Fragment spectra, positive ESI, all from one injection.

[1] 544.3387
104.107  40 <C5H14NO+>
184.073  100 <C5H15NO4P+>
526.329  9 <C28H49NO6P+ loss of H2O>
544.339  16 <precursor>
ID: [M+H]+ of LPC 20:4, C28H50NO7P (rule-based lipid annotation). Elutes at 401 s.

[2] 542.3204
104.107  41 <C5H14NO+>
146.982  5 <C2H5NaO4P+>
483.248  100 <C23H41NaO7P+ loss of C3H9N>
542.322  18 <precursor>
ID: Ion C26H50NNaO7P+, likely [M+Na]+ of C26H50NO7P; structure open. Class: Glycerophospholipids. Elutes at 411 s.

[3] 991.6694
104.107  60 <C5H14NO+>
184.073  100 <C5H15NO4P+>
185.077  7
478.329  16
479.332  7
496.340  87
497.343  39
ID: Ion formula C48H101N2O14P2+; adduct and structure open. Class: Glycerophospholipids. Elutes at 453 s.

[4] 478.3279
125.000  5 <C2H6O4P+>
163.016  9 <C5H8O4P+>
181.026  3 <C5H10O5P+>
184.073  2 <C5H15NO4P+>
239.237  1 <C16H31O+>
283.263  1 <C18H35O2+>
419.256  22 <C21H40O6P+ loss of C3H9N>
420.259  5
478.329  100 <precursor>
ID: Ion formula C24H49NO6P+; adduct and structure open. Class: Glycerophospholipids. Elutes at 453 s.

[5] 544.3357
104.107  43 <C5H14NO+>
146.982  4 <C2H5NaO4P+>
485.264  100 <C23H43NaO7P+ loss of C3H9N>
544.337  19 <precursor>
ID: Ion C26H52NNaO7P+, likely [M+Na]+ of C26H52NO7P; structure open. Elutes at 466 s.

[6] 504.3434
125.000  3 <C2H6O4P+>
163.016  5 <C5H8O4P+>
181.026  2 <C5H10O5P+>
184.073  1 <C5H15NO4P+>
265.253  1 <C18H33O+>
445.271  16 <C23H42O6P+ loss of C3H9N>
446.275  3
504.345  100 <precursor>
ID: Ion formula C26H51NO6P+; adduct and structure open. Elutes at 469 s.

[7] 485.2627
146.982  23 <C2H5NaO4P+>
339.289  14 <C21H39O3+>
441.238  3 <C21H39NaO6P+ loss of C2H4O>
485.263  100 <precursor>
ID: Ion C23H43NaO7P+, likely [M+Na]+ of C23H43O7P; structure open. Class: Glycerophospholipids. Elutes at 471 s.
Possible structures for C23H43O7P [M+Na]+ (probability): CCCCCCCCC=CCCCCCCCC(=O)OCC(O)COP1(=O)OCCO1 (in silico): 17% | C=COP(=O)(O)OCC(O)COC(=O)CCCCCCCC=CCCCCCCCC (in silico): 3% | something else: 80%

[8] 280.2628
95.085  15 <C7H11+>
109.101  14 <C8H13+>
123.117  11 <C9H15+>
135.117  9 <C10H15+>
149.132  9 <C11H17+>
165.164  11 <C12H21+>
179.179  9 <C13H23+>
245.226  63 <C18H29+ loss of H2O + NH3>
263.237  90 <C18H31O+ loss of NH3>
280.263  100 <precursor>
ID: Ion formula C18H34NO+; adduct and structure open. Elutes at 501 s.

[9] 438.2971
266.284  100 <C18H36N+>
284.295  39 <C18H38NO+>
364.261  11 <C18H39NO4P+ loss of C3H6O2>
420.287  18 <C21H43NO5P+ loss of H2O>
438.296  18 <precursor>
ID: [M+H]+ of LPE O-16:1, C21H44NO6P; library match, given at the level the spectrum supports. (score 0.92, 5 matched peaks). Elutes at 509 s.

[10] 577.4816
139.112  5 <C9H15O+>
185.117  4 <C10H17O3+>
279.232  10 <C18H31O2+>
375.361  3 <C26H47O+>
391.357  3 <C26H47O2+>
433.367  4 <C28H49O3+>
523.451  5 <C36H59O2+ loss of 3 H2O>
541.461  22 <C36H61O3+ loss of 2 H2O>
559.471  36 <C36H63O4+ loss of H2O>
577.482  100 <precursor>
ID: Ion formula C36H65O5+; adduct and structure open. Elutes at 527 s.

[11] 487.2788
146.982  31 <C2H5NaO4P+>
341.305  24 <C21H41O3+>
443.253  4 <C21H41NaO6P+ loss of C2H4O>
487.278  100 <precursor>
ID: Ion C23H45NaO7P+, likely [M+Na]+ of C23H45O7P; structure open. Class: Glycerophospholipids. Elutes at 552 s.
Possible structures for C23H45O7P [M+Na]+ (probability): CCCCCCCCCCCCCCCCCC(=O)OCC(O)COP1(=O)OCCO1 (in silico): 19% | something else: 81%

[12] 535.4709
95.085  32 <C7H11+>
97.101  18 <C7H13+>
109.101  33 <C8H13+>
121.101  24 <C9H13+>
123.117  15 <C9H15+>
135.117  20 <C10H15+>
191.179  13 <C14H23+>
209.190  23 <C14H25O+>
253.253  10 <C17H33O+>
535.472  100 <precursor>
ID: Ion formula C34H63O4+; adduct and structure open. Class: Glycerolipids. Elutes at 822 s.

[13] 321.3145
95.085  9 <C7H11+>
97.101  10 <C7H13+>
109.101  8 <C8H13+>
111.117  7 <C8H15+>
121.101  4 <C9H13+>
123.117  6 <C9H15+>
135.117  6 <C10H15+>
149.132  4 <C11H17+>
303.304  20 <C22H39+ loss of H2O>
321.315  100 <precursor>
ID: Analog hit: Lactobacillic acid | CCCCCCC1CC1CCCCCCCCCC(=O)O | [M+H-H2O]+ | delta +42.0470 | +C3H6. Ion formula C22H41O+. Elutes at 839 s.

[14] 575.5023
95.085  40 <C7H11+>
97.101  10 <C7H13+>
109.101  30 <C8H13+>
121.101  9 <C9H13+>
123.117  21 <C9H15+>
135.117  8 <C10H15+>
137.132  10 <C10H17+>
239.237  12 <C16H31O+>
263.237  14 <C18H31O+>
575.503  100 <precursor>
ID: Ion formula C37H67O4+; adduct and structure open. Class: Glycerolipids. Elutes at 899 s.

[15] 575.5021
93.069  8 <C7H9+>
95.085  44 <C7H11+>
97.101  11 <C7H13+>
109.101  29 <C8H13+>
121.101  10 <C9H13+>
123.117  22 <C9H15+>
137.132  11 <C10H17+>
239.237  13 <C16H31O+>
263.236  16 <C18H31O+>
575.502  100 <precursor>
ID: Ion formula C37H67O4+; adduct and structure open. Class: Glycerolipids. Elutes at 919 s.

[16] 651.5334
91.054  38 <C7H7+>
93.070  26 <C7H9+>
95.085  51 <C7H11+>
105.070  29 <C8H9+>
109.101  33 <C8H13+>
117.070  31 <C9H9+>
119.085  31 <C9H11+>
131.085  37 <C10H11+>
145.101  24 <C11H13+>
651.534  100 <precursor>
ID: Ion C43H71O4+, likely [M+H-H2O]+ of C43H72O5; structure open. Class: Glycerolipids. Elutes at 1000 s.

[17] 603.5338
95.085  34 <C7H11+>
97.101  19 <C7H13+>
109.101  25 <C8H13+>
111.117  12 <C8H15+>
121.101  28 <C9H13+>
135.117  31 <C10H15+>
149.132  15 <C11H17+>
247.242  15 <C18H31+>
265.252  35 <C18H33O+>
603.534  100 <precursor>
ID: Ion C39H71O4+, likely [M+H-H2O]+ of C39H72O5; structure open. Class: Glycerolipids. Elutes at 1013 s.

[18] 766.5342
146.982  100 <C2H5NaO4P+>
184.073  12
465.238  7 <C23H39NaO6P+>
561.487  53 <C36H65O4+>
583.469  96
707.462  23 <C38H69NaO8P+ loss of C3H9N>
766.534  6 <precursor>
ID: Ion C41H78NNaO8P+, likely [M+Na]+ of C41H78NO8P; structure open. Class: Glycerophospholipids. Elutes at 1081 s.

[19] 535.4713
95.085  30 <C7H11+>
97.101  16 <C7H13+>
109.101  32 <C8H13+>
111.117  9 <C8H15+>
121.101  24 <C9H13+>
123.117  14 <C9H15+>
135.117  20 <C10H15+>
191.179  12 <C14H23+>
209.190  23 <C14H25O+>
535.471  100 <precursor>
ID: Ion formula C34H63O4+; adduct and structure open. Class: Glycerolipids. Elutes at 1084 s.

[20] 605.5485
95.085  31 <C7H11+>
97.101  15 <C7H13+>
109.101  22 <C8H13+>
111.117  10 <C8H15+>
121.101  13 <C9H13+>
123.117  11 <C9H15+>
135.117  13 <C10H15+>
247.242  8 <C18H31+>
265.252  18 <C18H33O+>
605.550  100 <precursor>
ID: Ion formula C39H73O4+; adduct and structure open. Class: Glycerolipids. Elutes at 1118 s.

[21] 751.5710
146.982  13 <C2H5NaO4P+>
568.506  100
692.498  31 <C38H72NNaO6P+ loss of C3H9N>
ID: [M+Na]+ of SM 36:2;O2, C41H81N2O6P. Elutes at 1120 s.

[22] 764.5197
91.054  8 <C7H7+>
93.070  7 <C7H9+>
95.085  10 <C7H11+>
109.101  8 <C8H13+>
119.085  7 <C9H11+>
131.085  9 <C10H11+>
239.237  8 <C16H31O+>
313.274  11 <C19H37O3+>
354.279  7 <C24H36NO+>
623.503  100 <C41H67O4+>
ID: PE 38:6, C43H74NO8P, [M+H]+; phosphatidylethanolamine by its class-specific fragments. Elutes at 1125 s.

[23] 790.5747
184.072  100 <C9H12O4+•>
478.363  5
502.392  7
504.411  5
550.360  13
605.619  21
649.622  27
650.728  6
662.614  12
ID: Lipid: PC O-38:7 (C46H80NO7P, [M+H]+). Elutes at 1152 s.

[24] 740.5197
95.085  12 <C7H11+>
109.101  8 <C8H13+>
119.085  9 <C9H11+>
133.101  7 <C10H13+>
203.179  14 <C15H23+>
239.237  9 <C16H31O+>
313.274  88 <C19H37O3+>
330.279  8 <C22H36NO+>
367.284  6 <C22H39O4+>
599.503  100 <C39H67O4+>
ID: PE 36:4, C41H74NO8P, [M+H]+; phosphatidylethanolamine by its class-specific fragments. Elutes at 1155 s.

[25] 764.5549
95.085  5 <C7H11+>
121.101  4 <C9H13+>
146.982  100 <C2H5NaO4P+>
279.268  30 <C19H35O+>
559.508  15 <C37H67O3+>
581.490  22
705.482  70 <C39H71NaO7P+ loss of C3H9N>
764.555  7 <precursor>
ID: Ion C42H80NNaO7P+, likely [M+Na]+ of C42H80NO7P; structure open. Class: Glycerophospholipids. Elutes at 1202 s.

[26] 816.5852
97.101  10 <C7H13+>
111.117  7 <C8H15+>
146.982  68 <C2H5NaO4P+>
611.539  31 <C41H71O3+>
612.544  9
633.522  94
634.525  25
757.514  100 <C43H75NaO7P+ loss of C3H9N>
758.517  31
816.589  7 <precursor>
ID: Ion C46H84NNaO7P+, likely [M+Na]+ of C46H84NO7P; structure open. Class: Glycerophospholipids. Elutes at 1207 s.

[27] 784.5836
184.076  100 <C12H10NO+>
600.485  4
724.523  38
725.517  16
ID: Ion C44H83NO8P+, likely [M+H]+ of C44H82NO8P; structure open. Elutes at 1218 s.

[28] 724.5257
95.085  9 <C7H11+>
119.085  15 <C9H11+>
121.101  10 <C9H13+>
129.055  11 <C6H9O3+>
133.101  11 <C10H13+>
203.179  19 <C15H23+>
266.284  22 <C18H36N+>
269.226  9 <C20H29+>
361.273  100 <C23H37O3+>
364.261  38 <C18H39NO4P+>
ID: Ion formula C41H75NO7P+; adduct and structure open. Class: Glycerophospholipids. May be an in-source fragment of scan 27. Elutes at 1220 s.

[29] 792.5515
91.054  6 <C7H7+>
95.085  8 <C7H11+>
109.101  6 <C8H13+>
131.085  7 <C10H11+>
146.982  7
184.073  16 <C5H15NO4P+>
341.305  9 <C21H41O3+>
609.521  6
651.534  100 <C43H71O4+>
733.513  12 <C43H74O7P+ loss of C2H5NO>
ID: Ion formula C45H79NO8P+; adduct and structure open. Class: Glycerophospholipids. Elutes at 1248 s.

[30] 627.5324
91.054  25 <C7H7+>
93.070  18 <C7H9+>
95.085  38 <C7H11+>
105.070  21 <C8H9+>
109.101  23 <C8H13+>
119.085  30 <C9H11+>
133.101  23 <C10H13+>
203.179  22 <C15H23+>
341.305  100 <C21H41O3+>
627.533  27 <precursor>
ID: Ion C41H71O4+, likely [M+H-H2O]+ of C41H72O5; structure open. Class: Glycerolipids. Elutes at 1268 s.

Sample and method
Mass spectrometer: LTQ Velos ETD
Run type: pooled QC
Method: LC-MS/MS lipidomics positive mode
Dataset: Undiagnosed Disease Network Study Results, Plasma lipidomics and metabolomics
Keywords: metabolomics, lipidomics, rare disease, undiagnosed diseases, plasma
